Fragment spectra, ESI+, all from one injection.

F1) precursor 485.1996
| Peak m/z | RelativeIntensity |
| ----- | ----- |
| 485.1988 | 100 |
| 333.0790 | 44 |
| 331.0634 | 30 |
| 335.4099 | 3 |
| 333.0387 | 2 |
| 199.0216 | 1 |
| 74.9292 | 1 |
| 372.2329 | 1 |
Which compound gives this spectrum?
Ion C21H34NaO11+, likely [M+Na]+ of C21H34O11; structure open. RT = 262 s.
Peak formulas, by exact mass: 331.0634 C11H16NaO10+; 333.0790 C11H18NaO10+; 485.1988 C21H34NaO11+ (precursor)

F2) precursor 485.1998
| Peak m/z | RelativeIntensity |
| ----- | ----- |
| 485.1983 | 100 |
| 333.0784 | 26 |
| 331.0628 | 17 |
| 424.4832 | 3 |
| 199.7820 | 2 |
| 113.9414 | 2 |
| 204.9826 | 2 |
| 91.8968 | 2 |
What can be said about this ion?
Ion C21H34NaO11+, likely [M+Na]+ of C21H34O11; structure open. RT = 262 s.
Peak formulas, by exact mass: 204.9826 C2H5O11+; 331.0628 C11H16NaO10+; 333.0784 C11H18NaO10+; 485.1983 C21H34NaO11+ (precursor)

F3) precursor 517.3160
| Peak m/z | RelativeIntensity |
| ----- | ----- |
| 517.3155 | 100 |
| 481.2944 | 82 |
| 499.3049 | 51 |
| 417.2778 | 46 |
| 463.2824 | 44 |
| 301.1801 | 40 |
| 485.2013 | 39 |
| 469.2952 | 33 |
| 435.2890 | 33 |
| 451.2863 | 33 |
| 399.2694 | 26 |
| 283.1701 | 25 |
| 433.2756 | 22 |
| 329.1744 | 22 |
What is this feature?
Ion formula C30H45O7+; adduct and structure open. RT = 279 s.
Peak formulas, by exact mass: 283.1701 C19H23O2+; 301.1801 C19H25O3+; 329.1744 C20H25O4+; 399.2694 C29H35O+; 417.2778 C29H37O2+; 433.2756 C29H37O3+; 435.2890 C29H39O3+; 451.2863 C29H39O4+; 463.2824 C30H39O4+; 469.2952 C29H41O5+; 481.2944 C30H41O5+; 499.3049 C30H43O6+; 517.3155 C30H45O7+ (precursor)

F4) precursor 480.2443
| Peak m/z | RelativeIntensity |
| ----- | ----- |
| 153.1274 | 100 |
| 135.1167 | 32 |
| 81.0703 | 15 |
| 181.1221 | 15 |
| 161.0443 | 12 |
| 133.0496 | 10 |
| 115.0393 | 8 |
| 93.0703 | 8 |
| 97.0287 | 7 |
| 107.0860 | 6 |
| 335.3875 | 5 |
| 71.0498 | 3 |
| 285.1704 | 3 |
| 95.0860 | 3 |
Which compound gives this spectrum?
Ion C21H38NO11+, likely [M+NH4]+ of C21H34O11; structure open. RT = 282 s.
Peak formulas, by exact mass: 81.0703 C6H9+; 93.0703 C7H9+; 97.0287 C5H5O2+; 107.0860 C8H11+; 115.0393 C5H7O3+; 133.0496 C5H9O4+; 135.1167 C10H15+; 153.1274 C10H17O+; 161.0443 C6H9O5+; 181.1221 C11H17O2+

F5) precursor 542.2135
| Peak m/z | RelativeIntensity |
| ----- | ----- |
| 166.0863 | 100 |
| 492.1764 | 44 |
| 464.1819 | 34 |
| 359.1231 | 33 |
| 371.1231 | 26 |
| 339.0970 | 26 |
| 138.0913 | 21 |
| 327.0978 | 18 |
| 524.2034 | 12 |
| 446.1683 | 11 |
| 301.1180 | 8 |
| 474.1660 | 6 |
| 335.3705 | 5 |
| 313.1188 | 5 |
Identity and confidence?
Ion C27H32N3O9+, likely [M+H]+ of C27H31N3O9; structure open. RT = 284 s.
Peak formulas, by exact mass: 138.0913 C8H12NO+; 166.0863 C9H12NO2+; 301.1180 C16H17N2O4+; 313.1188 C17H17N2O4+; 327.0978 C17H15N2O5+; 339.0970 C18H15N2O5+; 359.1231 C18H19N2O6+; 371.1231 C19H19N2O6+; 446.1683 C22H26N2O8+•; 464.1819 C25H26N3O6+; 474.1660 C26H24N3O6+; 492.1764 C26H26N3O7+; 524.2034 C27H30N3O8+

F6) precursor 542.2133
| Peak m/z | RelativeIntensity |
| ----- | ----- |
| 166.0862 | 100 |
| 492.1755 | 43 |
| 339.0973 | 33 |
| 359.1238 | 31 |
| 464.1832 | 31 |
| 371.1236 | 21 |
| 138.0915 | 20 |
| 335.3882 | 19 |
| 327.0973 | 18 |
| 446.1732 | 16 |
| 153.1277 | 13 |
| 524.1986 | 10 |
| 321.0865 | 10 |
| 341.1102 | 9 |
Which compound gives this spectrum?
Ion C27H32N3O9+, likely [M+H]+ of C27H31N3O9; structure open. RT = 291 s.
Peak formulas, by exact mass: 138.0915 C8H12NO+; 153.1277 C10H17O+; 166.0862 C9H12NO2+; 321.0865 C18H13N2O4+; 327.0973 C17H15N2O5+; 339.0973 C18H15N2O5+; 359.1238 C18H19N2O6+; 371.1236 C19H19N2O6+; 446.1732 C25H24N3O5+; 464.1832 C25H26N3O6+; 492.1755 C26H26N3O7+

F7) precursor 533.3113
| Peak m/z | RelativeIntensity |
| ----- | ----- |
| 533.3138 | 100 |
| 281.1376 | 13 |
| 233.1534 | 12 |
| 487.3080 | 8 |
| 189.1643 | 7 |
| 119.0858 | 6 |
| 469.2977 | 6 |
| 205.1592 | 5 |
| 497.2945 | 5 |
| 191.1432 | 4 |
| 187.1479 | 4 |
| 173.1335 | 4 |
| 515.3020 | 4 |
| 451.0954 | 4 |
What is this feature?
Ion formula C30H45O8+; adduct and structure open. RT = 299 s.
Peak formulas, by exact mass: 119.0858 C9H11+; 173.1335 C13H17+; 187.1479 C14H19+; 189.1643 C14H21+; 191.1432 C13H19O+; 205.1592 C14H21O+; 233.1534 C15H21O2+; 281.1376 C15H21O5+; 469.2977 C29H41O5+; 487.3080 C29H43O6+; 515.3020 C30H43O7+; 533.3138 C30H45O8+ (precursor)

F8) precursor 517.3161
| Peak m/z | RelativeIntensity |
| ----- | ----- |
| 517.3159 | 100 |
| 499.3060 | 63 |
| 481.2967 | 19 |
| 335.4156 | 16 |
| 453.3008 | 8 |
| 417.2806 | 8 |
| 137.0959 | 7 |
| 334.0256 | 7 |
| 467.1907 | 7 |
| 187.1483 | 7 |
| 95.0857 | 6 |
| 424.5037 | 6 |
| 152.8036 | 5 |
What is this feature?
Ion formula C30H45O7+; adduct and structure open. RT = 301 s.
Peak formulas, by exact mass: 95.0857 C7H11+; 137.0959 C9H13O+; 187.1483 C14H19+; 417.2806 C29H37O2+; 453.3008 C29H41O4+; 481.2967 C30H41O5+; 499.3060 C30H43O6+; 517.3159 C30H45O7+ (precursor)

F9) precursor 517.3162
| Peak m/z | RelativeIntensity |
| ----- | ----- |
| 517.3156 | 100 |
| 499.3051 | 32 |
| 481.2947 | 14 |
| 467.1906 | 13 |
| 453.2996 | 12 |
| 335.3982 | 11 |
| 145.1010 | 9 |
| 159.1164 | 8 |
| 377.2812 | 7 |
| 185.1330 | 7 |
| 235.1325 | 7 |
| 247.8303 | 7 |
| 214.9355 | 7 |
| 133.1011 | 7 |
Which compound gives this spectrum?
Ion formula C30H45O7+; adduct and structure open. RT = 303 s.
Peak formulas, by exact mass: 133.1011 C10H13+; 145.1010 C11H13+; 159.1164 C12H15+; 185.1330 C14H17+; 235.1325 C14H19O3+; 453.2996 C29H41O4+; 481.2947 C30H41O5+; 499.3051 C30H43O6+; 517.3156 C30H45O7+ (precursor)

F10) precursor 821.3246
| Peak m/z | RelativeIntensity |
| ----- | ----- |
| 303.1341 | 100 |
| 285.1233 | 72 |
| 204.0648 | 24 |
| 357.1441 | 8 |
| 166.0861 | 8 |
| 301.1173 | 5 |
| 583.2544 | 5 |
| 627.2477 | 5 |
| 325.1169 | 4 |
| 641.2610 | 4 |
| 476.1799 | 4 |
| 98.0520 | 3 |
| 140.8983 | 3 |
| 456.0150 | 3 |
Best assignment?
Ion C41H49N4O14+, likely [M+H]+ of C41H48N4O14; structure open. RT = 307 s.
Structure candidates, most likely first: COC(=O)C1C(=O)c2c([nH]c(Cc3[nH]c(C=O)c(C)c3CCOC3OC(CO)C(O)C(O)C3O)c2C)C1c1[nH]c(C=C2NC(=O)C(C3CO3)=C2C)c(C)c1CCC(=O)O as [M+H]+ (in silico): 10%; Ep-PxB-2, COC(=O)C1C(=O)c2c([nH]c(Cc3[nH]c(C=O)c(C)c3CCOC3OC(CO)C(O)C(O)C3O)c2C)C1c1[nH]c(C=C2NC(=O)C(C(O)CO)=C2C)c(C)c1CCC(=O)O as [M+H-H2O]+: 4%; COC(=O)C1C(=O)c2c([nH]c(Cc3[nH]c(C=O)c(C)c3CCOC3OC(CO)C=C(O)C3O)c2C)C1c1[nH]c(C=C2NC(=O)C(C(O)CO)=C2C)c(C)c1CCC(=O)O as [M+H]+ (in silico): 3%; something else: 83%
Peak formulas, by exact mass: 166.0861 C9H12NO2+; 204.0648 C11H10NO3+; 285.1233 C16H17N2O3+; 301.1173 C16H17N2O4+; 303.1341 C16H19N2O4+; 357.1441 C19H21N2O5+

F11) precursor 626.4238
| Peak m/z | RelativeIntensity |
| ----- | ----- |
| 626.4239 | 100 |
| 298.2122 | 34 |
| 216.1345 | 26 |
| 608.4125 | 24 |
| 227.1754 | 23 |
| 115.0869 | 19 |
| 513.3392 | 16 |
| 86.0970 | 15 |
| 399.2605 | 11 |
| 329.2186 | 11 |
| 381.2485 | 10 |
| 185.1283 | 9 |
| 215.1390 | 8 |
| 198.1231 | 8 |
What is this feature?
Ion C30H56N7O7+, likely [M+H]+ of C30H55N7O7; structure open. RT = 308 s.
Peak formulas, by exact mass: 86.0970 C5H12N+; 115.0869 C5H11N2O+; 185.1283 C9H17N2O2+; 198.1231 C9H16N3O2+; 215.1390 C10H19N2O3+; 216.1345 C9H18N3O3+; 227.1754 C12H23N2O2+; 298.2122 C15H28N3O3+; 329.2186 C15H29N4O4+; 399.2605 C19H35N4O5+; 513.3392 C24H45N6O6+; 608.4125 C30H54N7O6+; 626.4239 C30H56N7O7+ (precursor)

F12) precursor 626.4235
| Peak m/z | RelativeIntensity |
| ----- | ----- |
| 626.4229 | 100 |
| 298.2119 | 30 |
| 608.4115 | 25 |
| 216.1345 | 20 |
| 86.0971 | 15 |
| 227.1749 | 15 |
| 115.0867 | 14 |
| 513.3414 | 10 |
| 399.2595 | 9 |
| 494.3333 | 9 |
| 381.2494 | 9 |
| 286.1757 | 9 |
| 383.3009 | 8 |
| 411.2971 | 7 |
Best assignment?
Ion C30H56N7O7+, likely [M+H]+ of C30H55N7O7; structure open. Likely class: Carboxylic acids and derivatives. RT = 310 s.
Peak formulas, by exact mass: 86.0971 C5H12N+; 115.0867 C5H11N2O+; 216.1345 C9H18N3O3+; 227.1749 C12H23N2O2+; 286.1757 C13H24N3O4+; 298.2119 C15H28N3O3+; 381.2494 C19H33N4O4+; 383.3009 C20H39N4O3+; 399.2595 C19H35N4O5+; 411.2971 C21H39N4O4+; 494.3333 C25H44N5O5+; 608.4115 C30H54N7O6+; 626.4229 C30H56N7O7+ (precursor)

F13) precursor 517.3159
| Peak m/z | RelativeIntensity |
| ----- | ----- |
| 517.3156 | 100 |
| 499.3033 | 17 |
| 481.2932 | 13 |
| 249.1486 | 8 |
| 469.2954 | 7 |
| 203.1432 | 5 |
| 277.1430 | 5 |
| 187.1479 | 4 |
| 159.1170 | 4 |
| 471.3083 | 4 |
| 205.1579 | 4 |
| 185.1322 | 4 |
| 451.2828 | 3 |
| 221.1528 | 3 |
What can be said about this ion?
Ion formula C30H45O7+; adduct and structure open. Likely class: Steroids and steroid derivatives. RT = 310 s.
Peak formulas, by exact mass: 159.1170 C12H15+; 185.1322 C14H17+; 187.1479 C14H19+; 203.1432 C14H19O+; 205.1579 C14H21O+; 221.1528 C14H21O2+; 249.1486 C15H21O3+; 277.1430 C16H21O4+; 451.2828 C29H39O4+; 469.2954 C29H41O5+; 481.2932 C30H41O5+; 499.3033 C30H43O6+; 517.3156 C30H45O7+ (precursor)

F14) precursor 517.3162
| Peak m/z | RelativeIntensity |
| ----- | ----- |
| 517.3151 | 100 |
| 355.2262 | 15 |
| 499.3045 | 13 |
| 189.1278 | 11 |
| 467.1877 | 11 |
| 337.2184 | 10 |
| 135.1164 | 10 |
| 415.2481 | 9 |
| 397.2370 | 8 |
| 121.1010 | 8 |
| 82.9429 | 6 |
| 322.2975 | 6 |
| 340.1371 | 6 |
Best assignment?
Ion C30H45O7+, likely [M+H]+ of C30H44O7; structure open. RT = 313 s.
Structure candidates for C30H44O7 [M+H]+, most likely first: Cucurbitacin D, CC(C)(O)C=CC(=O)C(C)(O)C1C(O)CC2(C)C3CC=C4C(CC(O)C(=O)C4(C)C)C3(C)C(=O)CC12C: 30%; something else: 70%
Peak formulas, by exact mass: 121.1010 C9H13+; 135.1164 C10H15+; 189.1278 C13H17O+; 355.2262 C23H31O3+; 397.2370 C25H33O4+; 415.2481 C25H35O5+; 499.3045 C30H43O6+; 517.3151 C30H45O7+ (precursor)

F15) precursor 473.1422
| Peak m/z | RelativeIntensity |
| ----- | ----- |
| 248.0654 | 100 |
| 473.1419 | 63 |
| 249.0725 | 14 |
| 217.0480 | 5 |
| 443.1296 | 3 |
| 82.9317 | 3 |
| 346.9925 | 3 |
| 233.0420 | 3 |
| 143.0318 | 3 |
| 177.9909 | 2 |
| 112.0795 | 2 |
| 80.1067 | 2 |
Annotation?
Ion formula C22H26NaO10+; adduct and structure open. RT = 321 s.
Peak formulas, by exact mass: 217.0480 C10H10NaO4+; 248.0654 C11H13NaO5+•; 249.0725 C11H14NaO5+; 473.1419 C22H26NaO10+ (precursor)

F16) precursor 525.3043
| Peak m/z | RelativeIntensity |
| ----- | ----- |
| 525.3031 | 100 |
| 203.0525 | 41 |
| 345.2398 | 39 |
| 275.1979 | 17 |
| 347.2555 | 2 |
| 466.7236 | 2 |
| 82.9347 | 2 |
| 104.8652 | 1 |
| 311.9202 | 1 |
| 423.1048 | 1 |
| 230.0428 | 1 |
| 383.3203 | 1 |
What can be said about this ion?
Ion C26H46NaO9+, likely [M+Na]+ of C26H46O9; structure open. RT = 333 s.
Peak formulas, by exact mass: 203.0525 C6H12NaO6+; 275.1979 C16H28NaO2+; 345.2398 C20H34NaO3+; 347.2555 C20H36NaO3+; 525.3031 C26H46NaO9+ (precursor)

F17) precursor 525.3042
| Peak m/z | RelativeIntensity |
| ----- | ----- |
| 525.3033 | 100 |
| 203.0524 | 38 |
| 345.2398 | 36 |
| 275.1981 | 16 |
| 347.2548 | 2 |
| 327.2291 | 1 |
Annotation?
Ion C26H46NaO9+, likely [M+Na]+ of C26H46O9; structure open. RT = 334 s.
Peak formulas, by exact mass: 203.0524 C6H12NaO6+; 275.1981 C16H28NaO2+; 345.2398 C20H34NaO3+; 347.2548 C20H36NaO3+; 525.3033 C26H46NaO9+ (precursor)

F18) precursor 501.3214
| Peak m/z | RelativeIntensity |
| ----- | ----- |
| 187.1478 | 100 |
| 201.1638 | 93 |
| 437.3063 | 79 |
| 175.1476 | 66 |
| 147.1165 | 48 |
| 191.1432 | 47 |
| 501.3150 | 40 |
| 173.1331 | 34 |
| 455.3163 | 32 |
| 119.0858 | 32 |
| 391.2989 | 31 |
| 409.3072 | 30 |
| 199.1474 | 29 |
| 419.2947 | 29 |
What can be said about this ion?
Ion formula C30H45O6+; adduct and structure open. RT = 336 s.
Peak formulas, by exact mass: 119.0858 C9H11+; 147.1165 C11H15+; 173.1331 C13H17+; 175.1476 C13H19+; 187.1478 C14H19+; 191.1432 C13H19O+; 199.1474 C15H19+; 201.1638 C15H21+; 391.2989 C28H39O+; 419.2947 C29H39O2+; 437.3063 C29H41O3+; 455.3163 C29H43O4+

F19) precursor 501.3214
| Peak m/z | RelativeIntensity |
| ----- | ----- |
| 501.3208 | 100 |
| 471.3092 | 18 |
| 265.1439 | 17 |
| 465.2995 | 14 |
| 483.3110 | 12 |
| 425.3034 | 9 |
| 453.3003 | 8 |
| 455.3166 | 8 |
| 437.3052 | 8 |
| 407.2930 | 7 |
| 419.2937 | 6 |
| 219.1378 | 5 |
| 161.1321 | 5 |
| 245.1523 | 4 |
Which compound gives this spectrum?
Ion formula C30H45O6+; adduct and structure open. RT = 344 s.
Peak formulas, by exact mass: 161.1321 C12H17+; 219.1378 C14H19O2+; 265.1439 C15H21O4+; 407.2930 C28H39O2+; 419.2937 C29H39O2+; 425.3034 C28H41O3+; 437.3052 C29H41O3+; 453.3003 C29H41O4+; 455.3166 C29H43O4+; 465.2995 C30H41O4+; 471.3092 C29H43O5+; 483.3110 C30H43O5+; 501.3208 C30H45O6+ (precursor)

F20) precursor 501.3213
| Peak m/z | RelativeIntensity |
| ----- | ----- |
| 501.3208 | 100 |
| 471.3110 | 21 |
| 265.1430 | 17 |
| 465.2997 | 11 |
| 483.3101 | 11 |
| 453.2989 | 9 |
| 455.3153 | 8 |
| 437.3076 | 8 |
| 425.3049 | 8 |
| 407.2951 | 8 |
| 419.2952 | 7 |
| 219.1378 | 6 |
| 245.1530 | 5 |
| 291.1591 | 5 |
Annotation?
Ion formula C30H45O6+; adduct and structure open. RT = 345 s.
Peak formulas, by exact mass: 219.1378 C14H19O2+; 245.1530 C16H21O2+; 265.1430 C15H21O4+; 291.1591 C17H23O4+; 407.2951 C28H39O2+; 419.2952 C29H39O2+; 425.3049 C28H41O3+; 437.3076 C29H41O3+; 453.2989 C29H41O4+; 455.3153 C29H43O4+; 465.2997 C30H41O4+; 471.3110 C29H43O5+; 483.3101 C30H43O5+; 501.3208 C30H45O6+ (precursor)

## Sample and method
Source: Theobroma cacao
MS platform: Orbitrap Fusion
Run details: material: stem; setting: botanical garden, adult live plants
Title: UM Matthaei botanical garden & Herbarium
Keywords: Plant peptides
